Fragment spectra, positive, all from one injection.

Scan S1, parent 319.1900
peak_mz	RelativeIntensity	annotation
165.0910	100	C10H13O2+ loss of C9H14O2
203.1066	26	C13H15O2+ loss of C6H12O2
301.1789	23	C19H25O3+ loss of H2O
283.1690	23	C19H23O2+ loss of 2 H2O
273.2206	21
149.0962	14	C10H13O+ loss of C9H14O3
319.1900	12	C19H27O4+ precursor
177.0913	11	C11H13O2+ loss of C8H14O2
193.1218	9	C12H17O2+ loss of C7H10O2
109.1009	9	C8H13+
81.0699	9	C6H9+
189.0910	9	C12H13O2+ loss of C7H14O2
255.2109	8
147.1165	8	C11H15+ loss of C8H12O4
125.0962	7	C8H13O+ loss of C11H14O3
205.1226	7	C13H17O2+ loss of C6H10O2
121.1009	7	C9H13+ loss of C10H14O4
149.1324	7	C11H17+ loss of C8H10O4
273.1851	6	C18H25O2+ loss of CH2O2
95.0855	6	C7H11+
137.0959	6	C9H13O+ loss of C10H14O3
107.0855	5	C8H11+
123.1167	5	C9H15+ loss of C10H12O4
133.1012	5	C10H13+ loss of C9H14O4
97.1011	5	C7H13+
255.1740	5	C18H23O+ loss of CH2O2 + H2O
93.0699	4	C7H9+
135.1169	4	C10H15+ loss of C9H12O4
Result: Ion formula C19H27O4+; adduct and structure open. It comes off at 4.9 min.

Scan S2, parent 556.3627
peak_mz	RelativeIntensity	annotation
182.0810	100	C9H12NO3+
136.0756	61	C8H10NO+
520.3417	54	C33H46NO4+ loss of 2 H2O
165.0543	41	C9H9O3+
339.2679	40	C24H35O+
321.2566	31	C24H33+
81.0700	27	C6H9+
107.0854	20	C8H11+
59.0495	12	C3H7O+
161.1322	11	C12H17+
135.1165	11	C10H15+
109.1012	11	C8H13+
95.0854	10	C7H11+
149.1328	9	C11H17+
213.1638	9	C16H21+
133.1008	9	C10H13+
131.0700	8	C6H11O3+
201.1644	8	C15H21+
225.1624	8
211.1469	8
159.1167	7	C12H15+
147.1168	7	C11H15+
119.0854	6	C9H11+
121.1009	6	C9H13+
143.0861	6	C11H11+
171.1164	6	C13H15+
320.1433	5
131.0859	5	C10H11+
Result: Tyr-DCA, CC(CCC(=O)NC(Cc1ccc(O)cc1)C(=O)O)C1CCC2C3CCC4CC(O)CCC4(C)C3CC(O)C12C or a close isomer (C33H49NO6, [M+H]+). It comes off at 4.9 min.
Chance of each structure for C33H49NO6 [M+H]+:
- Tyr-DCA, CC(CCC(=O)NC(Cc1ccc(O)cc1)C(=O)O)C1CCC2C3CCC4CC(O)CCC4(C)C3CC(O)C12C 0.42
- Tyr-CDCA, CC(CCC(=O)NC(Cc1ccc(O)cc1)C(=O)O)C1CCC2C3C(O)CC4CC(O)CCC4(C)C3CCC12C 0.08
- not listed 0.50

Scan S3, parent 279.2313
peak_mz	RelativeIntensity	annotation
95.0855	100	C7H11+ loss of C11H20O2
81.0700	90	C6H9+ loss of C12H22O2
67.0545	76	C5H7+
109.1012	36	C8H13+ loss of C10H18O2
279.2314	26	C18H31O2+ precursor
123.1168	24	C9H15+ loss of C9H16O2
137.1324	15	C10H17+ loss of C8H14O2
121.1009	10	C9H13+ loss of C9H18O2
173.1329	9
83.0856	8	C6H11+ loss of C12H20O2
131.0855	8	C10H11+ loss of C8H20O2
93.0700	8	C7H9+ loss of C11H22O2
69.0702	8	C5H9+
135.1169	7	C10H15+ loss of C8H16O2
159.1168	7
107.0853	7	C8H11+ loss of C10H20O2
149.1329	6	C11H17+ loss of C7H14O2
151.1482	6	C11H19+ loss of C7H12O2
55.0547	5	C4H7+
133.1012	5	C10H13+ loss of C8H18O2
187.1478	5
79.0543	5	C6H7+
177.1273	5	C12H17O+ loss of C6H14O
97.1011	4	C7H13+ loss of C11H18O2
209.1537	4
119.0855	4
191.1429	4
147.1167	4
Result: Ion formula C18H31O2+; adduct and structure open. Likely class: Fatty Acyls. It comes off at 4.8 min.

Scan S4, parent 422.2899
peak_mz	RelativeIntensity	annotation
387.2528	100	C24H35O4+ loss of H2O + NH3
405.2637	80	C24H37O5+ loss of NH3
369.2419	74	C24H33O3+ loss of 2 H2O + NH3
341.2480	68	C23H33O2+ loss of CH7NO3
105.0698	46	C8H9+
351.2309	43	C24H31O2+ loss of H9NO3
359.2581	35	C23H35O3+ loss of CH5NO2
323.2361	30	C23H31O+ loss of CH9NO4
95.0854	27	C7H11+
93.0699	26	C7H9+
299.1389	22
145.1010	21	C11H13+
147.1169	21	C11H15+
159.1165	20	C12H15+
107.0854	20	C8H11+
81.0701	20	C6H9+
109.1014	18	C8H13+
133.1015	18	C10H13+
121.1014	15	C9H13+
263.2013	15	C17H27O2+ loss of C7H13NO3
406.2680	14
388.2584	14
171.1174	12	C13H15+
135.1173	12	C10H15+
333.2212	12	C24H29O+ loss of H11NO4
163.1121	11	C11H15O+
175.1119	11	C12H15O+
131.0860	11	C10H11+
Result: Ion C24H40NO5+, likely [M+NH4]+ of C24H36O5; structure open. Likely class: Steroids and steroid derivatives. It comes off at 4.8 min.

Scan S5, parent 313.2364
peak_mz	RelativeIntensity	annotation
295.2267	100	C18H31O3+ loss of H2O
141.1273	69
277.2155	59	C18H29O2+ loss of 2 H2O
71.0858	47	C5H11+
119.0855	45	C9H11+ loss of C9H22O4
99.0803	37	C6H11O+
95.0854	29	C7H11+
81.0701	28	C6H9+
169.1221	27	C10H17O2+ loss of C8H16O2
109.1010	26	C8H13+
67.0545	24	C5H7+
163.1113	24	C11H15O+ loss of C7H18O3
135.1165	21	C10H15+ loss of C8H18O4
93.0699	20	C7H9+
107.0855	20	C8H11+
161.1324	18	C12H17+ loss of C6H16O4
121.1012	17	C9H13+ loss of C9H20O4
133.1013	15	C10H13+ loss of C8H20O4
69.0702	15	C5H9+
127.1117	14	C8H15O+ loss of C10H18O3
145.1012	13	C11H13+ loss of C7H20O4
55.0548	13	C4H7+
125.0964	12	C8H13O+ loss of C10H20O3
97.1012	12	C7H13+
248.8994	11
151.1117	8	C10H15O+ loss of C8H18O3
83.0856	8	C6H11+
189.1121	7
Result: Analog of FA 18:2;O; mass difference +15.9949, +O. Ion C18H33O4+, neutral C18H32O4. The scaffold is a hypothesis. It comes off at 4.8 min.

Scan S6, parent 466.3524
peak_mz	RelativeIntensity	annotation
395.2955	100	C27H39O2+ loss of H9NO3
420.2287	81
413.3087	54
95.0854	46	C7H11+
109.1013	36	C8H13+
107.0854	32	C8H11+
133.1012	32	C10H13+
147.1168	31	C11H15+
295.1437	30
375.1819	25
121.1019	24	C9H13+
81.0701	16	C6H9+
187.1482	15	C14H19+
159.1175	15	C12H15+
145.1015	15	C11H13+
123.1167	14	C9H15+
431.3162	14	C27H43O4+ loss of H2O + NH3
377.2825	13	C27H37O+ loss of H11NO4
119.0858	12	C9H11+
353.2460	12	C24H33O2+ loss of C3H15NO3
135.1167	12	C10H15+
93.0695	12	C7H9+
157.1018	12	C12H13+
69.0701	12	C5H9+
149.1323	12	C11H17+
149.0958	12	C10H13O+
161.1327	12	C12H17+
269.1895	11
Result: Ion C27H48NO5+, likely [M+NH4]+ of C27H44O5; structure open. It comes off at 4.8 min.
Chance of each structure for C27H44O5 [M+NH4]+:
- CC(=CCCC(C)C1CCC2C3C(O)CC4CC(O)CCC4(C)C3CC(O)C12C)C(=O)O 0.08
- CC(C)CC1(O)CC(C)C2C1C(=O)C1C3C(O)C(O)C4CC(O)CCC4(C)C3CCC12C 0.04
- 22-Deoxyecdysone, CC(CCCC(C)(C)O)C1CCC2(O)C3=CC(=O)C4CC(O)C(O)CC4(C)C3CCC12C 0.03
- not listed 0.85

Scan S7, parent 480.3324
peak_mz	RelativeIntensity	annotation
409.2729	100	C27H37O3+ loss of H9NO3
427.2815	30
335.1892	23
149.0958	16	C10H13O+
159.1169	16	C12H15+
410.2765	11
95.0856	10	C7H11+
109.1012	10	C8H13+
391.2599	9
445.2898	8
253.1950	8	C19H25+
107.0857	7	C8H11+
147.1168	7	C11H15+
171.1162	7	C13H15+
145.1013	7	C11H13+
81.0699	6	C6H9+
353.2001	6
317.1795	6
199.1480	6	C15H19+
161.1327	6	C12H17+
173.1319	6	C13H17+
299.1634	5
131.0853	5	C10H11+
133.1010	5	C10H13+
121.1011	5	C9H13+
135.1169	5	C10H15+
93.0699	5	C7H9+
213.1634	5	C16H21+
Result: Ion C27H46NO6+, likely [M+NH4]+ of C27H42O6; structure open. It comes off at 4.9 min.

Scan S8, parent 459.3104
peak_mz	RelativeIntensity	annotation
441.2981	100	C28H41O4+ loss of H2O
109.1012	49	C8H13+
95.0855	38	C7H11+
331.1896	33	C20H27O4+ loss of C8H16O
423.2859	31
121.1008	30	C9H13+
149.0965	27	C10H13O+
107.0853	23	C8H11+
81.0700	22	C6H9+
277.1426	21	C16H21O4+ loss of C12H22O
69.0702	21	C5H9+
442.3042	18
147.1168	18	C11H15+
105.0697	17	C8H9+
123.1167	17	C9H15+
119.0857	16	C9H11+
357.2060	16	C22H29O4+ loss of C6H14O
133.1011	15	C10H13+
159.1169	15	C12H15+
171.1166	15	C13H15+
135.1166	15	C10H15+
201.1272	14	C14H17O+
175.1118	14	C12H15O+
289.1430	13	C17H21O4+ loss of C11H22O
149.1327	13	C11H17+
93.0699	12	C7H9+
161.1324	12	C12H17+
185.1328	11	C14H17+
Result: Ion formula C28H43O5+; adduct and structure open. It comes off at 4.7 min.

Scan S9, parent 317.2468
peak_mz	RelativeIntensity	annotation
317.2469	100	C21H33O2+ precursor
149.1325	47	C11H17+ loss of C10H16O2
135.1167	19	C10H15+ loss of C11H18O2
107.0855	15	C8H11+
299.2360	14	C21H31O+ loss of H2O
257.2260	14	C19H29+ loss of C2H4O2
93.0699	12	C7H9+
109.1012	11	C8H13+
81.0700	10	C6H9+
281.2261	10	C21H29+ loss of 2 H2O
95.0855	8	C7H11+
67.0545	8	C5H7+
147.1167	8	C11H15+ loss of C10H18O2
121.1011	8	C9H13+ loss of C12H20O2
161.1323	8	C12H17+ loss of C9H16O2
175.1480	6	C13H19+ loss of C8H14O2
255.2106	6	C19H27+ loss of C2H6O2
159.1167	5	C12H15+ loss of C9H18O2
133.1012	5	C10H13+ loss of C11H20O2
167.1065	5	C10H15O2+ loss of C11H18
119.0855	4	C9H11+ loss of C12H22O2
235.1688	4	C15H23O2+ loss of C6H10
173.1323	4	C13H17+ loss of C8H16O2
123.1165	3	C9H15+ loss of C12H18O2
145.1010	3	C11H13+ loss of C10H20O2
105.0698	3	C8H9+
163.1481	3	C12H19+ loss of C9H14O2
150.1361	3
Result: Ion formula C21H33O2+; adduct and structure open. It comes off at 4.9 min.

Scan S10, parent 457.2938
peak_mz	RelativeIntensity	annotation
149.0963	100	C10H13O+
81.0701	94	C6H9+
95.0854	90	C7H11+
335.1894	87
121.1012	85	C9H13+
109.1010	84	C8H13+
332.1484	79
107.0854	76	C8H11+
93.0698	67	C7H9+
159.1170	61	C12H15+
147.1167	61	C11H15+
119.0856	58	C9H11+
135.1167	55	C10H15+
175.1479	49	C13H19+
173.1324	49	C13H17+
161.1325	48	C12H17+
439.3233	48
145.1013	46	C11H13+
133.1014	46	C10H13+
131.0853	41	C10H11+
105.0696	40	C8H9+
69.0702	37	C5H9+
185.1327	24	C14H17+
125.0958	23	C8H13O+
171.1169	22	C13H15+
317.1784	22
253.1947	22	C19H25+
149.1324	21	C11H17+
Result: Ion formula C28H41O5+; adduct and structure open. It comes off at 4.8 min.

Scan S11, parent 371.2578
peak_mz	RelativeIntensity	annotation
371.2581	100	C24H35O3+ precursor
353.2475	79	C24H33O2+ loss of H2O
159.1168	17	C12H15+
252.1866	17	C19H24+•
157.1011	15	C12H13+
335.2363	13	C24H31O+ loss of 2 H2O
211.1480	12	C16H19+ loss of C8H16O3
197.1324	11	C15H17+ loss of C9H18O3
81.0700	10	C6H9+
95.0854	9	C7H11+
183.1167	9	C14H15+ loss of C10H20O3
145.1009	9	C11H13+
354.2511	9
185.1324	7	C14H17+ loss of C10H18O3
225.1643	7	C17H21+ loss of C7H14O3
175.1114	7	C12H15O+ loss of C12H20O2
121.1011	7	C9H13+
171.1169	7	C13H15+
311.1997	7	C21H27O2+ loss of C3H8O
253.1938	6	C19H25+ loss of C5H10O3
199.1480	6	C15H19+ loss of C9H16O3
143.0855	6	C11H11+
147.1169	6	C11H15+
173.1325	6	C13H17+ loss of C11H18O3
107.0855	6	C8H11+
245.1533	6	C16H21O2+ loss of C8H14O
93.0698	5	C7H9+
119.0855	5	C9H11+
Result: Ion formula C24H35O3+; adduct and structure open. Likely class: Steroids and steroid derivatives. It comes off at 4.9 min.

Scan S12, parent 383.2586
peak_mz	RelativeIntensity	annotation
383.2595	100	C25H35O3+ precursor
365.2477	57	C25H33O2+ loss of H2O
145.1010	30	C11H13+
169.1012	29	C13H13+
171.1168	28	C13H15+
95.0854	27	C7H11+
301.1793	23	C19H25O3+ loss of C6H10
119.0855	23	C9H11+
81.0700	22	C6H9+
133.1012	22	C10H13+
282.1609	21	C19H22O2+•
107.0855	21	C8H11+
268.0599	19
143.0854	19	C11H11+
159.1171	18	C12H15+
93.0699	18	C7H9+
185.1324	18	C14H17+ loss of C11H18O3
121.1008	18	C9H13+
347.2368	18	C25H31O+ loss of 2 H2O
183.1172	17	C14H15+
135.1168	16	C10H15+
283.1682	15	C19H23O2+ loss of C6H12O
157.1009	10	C12H13+
211.1479	10	C16H19+ loss of C9H16O3
255.2095	10	C19H27+ loss of C6H8O3
147.1168	9	C11H15+
105.0699	9	C8H9+
109.1011	9	C8H13+
Result: Ion formula C25H35O3+; adduct and structure open. It comes off at 4.8 min.

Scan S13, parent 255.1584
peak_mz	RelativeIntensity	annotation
195.1379	100	C12H19O2+ loss of C2H4O2
109.1012	16	C8H13+ loss of C6H10O4
139.0752	11	C8H11O2+ loss of C6H12O2
151.1480	11	C11H19+ loss of C3H4O4
255.1588	9	C14H23O4+ precursor
149.1325	9	C11H17+ loss of C3H6O4
167.1428	8	C11H19O+ loss of C3H4O3
57.0703	7	C4H9+ loss of C10H14O4
196.1414	6
137.0960	6	C9H13O+ loss of C5H10O3
95.0855	5	C7H11+ loss of C7H12O4
193.1587	4	C13H21O+ loss of CH2O3
191.1431	4	C13H19O+ loss of CH2O2 + H2O
125.0958	4	C8H13O+ loss of C6H10O3
107.0853	3
135.0804	3
Result: Ion formula C14H23O4+; adduct and structure open. It comes off at 4.7 min.

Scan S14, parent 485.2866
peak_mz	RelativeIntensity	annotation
485.2873	100	C27H42NaO6+ precursor
467.2751	28	C27H40NaO5+ loss of H2O
251.1795	9	C19H23+
237.1101	4	C11H18NaO4+
169.1013	3	C13H13+
468.2805	3
95.0854	2	C7H11+
107.0853	2	C8H11+
147.1171	2	C11H15+
81.0700	2	C6H9+
252.1846	2
145.1008	2	C11H13+
109.1012	2	C8H13+
159.1175	2	C12H15+
449.2682	2
93.0699	2	C7H9+
135.1166	1
269.1886	1
121.1011	1
183.1166	1
197.1326	1
Result: Ion C27H42NaO6+, likely [M+Na]+ of C27H42O6; structure open. Likely class: Steroids and steroid derivatives. It comes off at 4.9 min.

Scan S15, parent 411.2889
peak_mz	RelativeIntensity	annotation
157.1013	100	C12H13+
393.2770	73	C27H37O2+ loss of H2O
209.1325	59	C16H17+
294.2419	38
197.1320	32	C15H17+
195.1172	32	C15H15+
251.1786	29	C19H23+ loss of C8H16O3
237.1635	28	C18H21+ loss of C9H18O3
183.1168	27	C14H15+
81.0699	25	C6H9+
95.0855	23	C7H11+
107.0856	21	C8H11+
223.1486	20	C17H19+ loss of C10H20O3
411.2914	19	C27H39O3+ precursor
109.1009	18	C8H13+
171.1168	18	C13H15+
211.1485	18	C16H19+
155.0857	16	C12H11+
121.1013	14	C9H13+
97.1012	13	C7H13+
93.0699	13	C7H9+
69.0702	13	C5H9+
227.1431	11	C16H19O+ loss of C11H20O2
276.2325	10
119.0855	10	C9H11+
175.1116	10	C12H15O+
181.1007	10	C14H13+
159.1171	10	C12H15+
Result: Ion formula C27H39O3+; adduct and structure open. Likely class: Steroids and steroid derivatives. It comes off at 4.8 min.

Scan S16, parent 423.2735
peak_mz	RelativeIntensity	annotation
405.2635	100	C24H37O5+ loss of H2O
341.2475	29	C23H33O2+ loss of CH6O4
130.0650	24
351.2316	19	C24H31O2+ loss of H8O4
95.0855	18	C7H11+
323.2364	15	C23H31O+ loss of CH8O5
93.0698	14	C7H9+
406.2667	12
369.2424	10	C24H33O3+ loss of 3 H2O
145.1011	10	C11H13+
168.1018	10
423.2766	9	C24H39O6+ precursor
147.1167	9	C11H15+
135.1166	8	C10H15+
107.0854	8	C8H11+
159.1167	8	C12H15+
81.0700	8	C6H9+
105.0698	8	C8H9+
387.2535	7	C24H35O4+ loss of 2 H2O
121.1010	7	C9H13+
199.1480	7	C15H19+
133.1011	7	C10H13+
305.2254	6	C23H29+ loss of CH10O6
109.1011	6	C8H13+
180.1016	6
333.2209	5	C24H29O+ loss of H10O5
119.0855	5	C9H11+
131.0853	5	C10H11+
Result: Ion C24H39O6+, likely [M+H]+ of C24H38O6; structure open. It comes off at 4.9 min.

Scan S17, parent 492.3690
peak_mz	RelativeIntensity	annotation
118.0862	100	C5H12NO2+
72.0810	62	C4H10N+
465.2509	26
81.0701	25	C6H9+
109.1011	23	C8H13+
95.0854	19	C7H11+
100.0755	18	C5H10NO+
121.1012	17	C9H13+
107.0854	15	C8H11+
149.0961	14
133.1008	13	C10H13+
147.1169	13	C11H15+
93.0698	12	C7H9+
175.1481	11	C13H19+
119.0854	11	C9H11+
145.1013	11	C11H13+
123.1167	11	C9H15+
357.2782	11	C24H37O2+ loss of C5H13NO3
135.1170	10	C10H15+
123.0798	10
161.1326	6	C12H17+
439.3218	6
149.1328	6	C11H17+
105.0700	6	C8H9+
173.1324	5	C13H17+
125.0961	5
456.3444	5
175.1117	5
Result: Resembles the [M+H]+ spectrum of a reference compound (CC(O)C(NC1CCC2(C)C(C1)CC(O)C1C2CCC2(C)C(C(C)CCC(=O)O)CCC12)C(=O)O, m/z 494.3476); the precursor differs by +CH2 -O. Ion C29H50NO5+, neutral C29H49NO5. The scaffold is a hypothesis. It comes off at 4.8 min.

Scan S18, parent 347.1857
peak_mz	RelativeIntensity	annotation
329.1743	100	C20H25O4+ loss of H2O
347.1852	27	C20H27O5+ precursor
201.0909	17	C13H13O2+ loss of C7H14O3
330.1782	11
283.1691	10	C19H23O2+ loss of CH2O2 + H2O
227.1068	9	C15H15O2+ loss of C5H12O3
113.0596	5	C6H9O2+
301.1427	3
329.2472	3
Result: Ion formula C20H27O5+; adduct and structure open. Likely class: Prenol lipids. It comes off at 4.8 min.

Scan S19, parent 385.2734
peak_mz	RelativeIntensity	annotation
385.2745	100	C25H37O3+ precursor
367.2643	42	C25H35O2+ loss of H2O
171.1167	21	C13H15+
173.1324	16	C13H17+
121.1012	16	C9H13+
173.0959	16
367.2249	15
145.1012	13	C11H13+
159.1172	13	C12H15+
349.2534	12	C25H33O+ loss of 2 H2O
147.1166	11	C11H15+
109.1010	11	C8H13+
95.0855	11	C7H11+
133.1015	11	C10H13+
199.1487	9	C15H19+ loss of C10H18O3
119.0856	8	C9H11+
211.1482	8	C16H19+ loss of C9H18O3
207.1382	8	C13H19O2+ loss of C12H18O
107.0855	8	C8H11+
185.1328	8	C14H17+
157.1014	8	C12H13+
259.1692	8	C17H23O2+ loss of C8H14O
161.1326	7	C12H17+
81.0700	7
101.0594	7
131.0855	7	C10H11+
197.1327	7	C15H17+ loss of C10H20O3
213.1629	7	C16H21+ loss of C9H16O3
Result: Level 3: related to the [M+H-2H2O]+ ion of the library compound, CC(CCC(=O)O)C1CCC2C3C(O)C(C)C4CC(O)CCC4(C)C3CC(O)C12C, with -H2 (-2.0157 Da). Ion formula C25H37O3+. The link is tentative. It comes off at 4.7 min.

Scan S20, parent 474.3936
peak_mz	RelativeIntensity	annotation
474.3937	100	C30H52NO3+ precursor
109.1011	14	C8H13+
95.0854	12	C7H11+
135.1167	11	C10H15+
135.0802	10	C9H11O+
107.0854	9	C8H11+
121.1010	9	C9H13+
456.3849	9	C30H50NO2+ loss of H2O
81.0700	8	C6H9+
123.1166	8	C9H15+
119.0855	8	C9H11+
133.1008	8	C10H13+
161.1321	8	C12H17+
147.1168	7	C11H15+
149.0963	7	C10H13O+
203.1792	7	C15H23+
203.1430	7	C14H19O+
175.1118	6	C12H15O+
149.1325	6	C11H17+
159.1170	5	C12H15+
127.1121	5	C8H15O+
145.1012	5	C11H13+
187.1482	4	C14H19+
93.0699	4	C7H9+
175.1483	4	C13H19+
189.1633	4	C14H21+
69.0701	4	C5H9+
205.1583	4	C14H21O+
Result: Ion formula C30H52NO3+; adduct and structure open. It comes off at 4.8 min.

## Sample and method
Organism or sample type: Rattus norvegicus
MS platform: maXis
Run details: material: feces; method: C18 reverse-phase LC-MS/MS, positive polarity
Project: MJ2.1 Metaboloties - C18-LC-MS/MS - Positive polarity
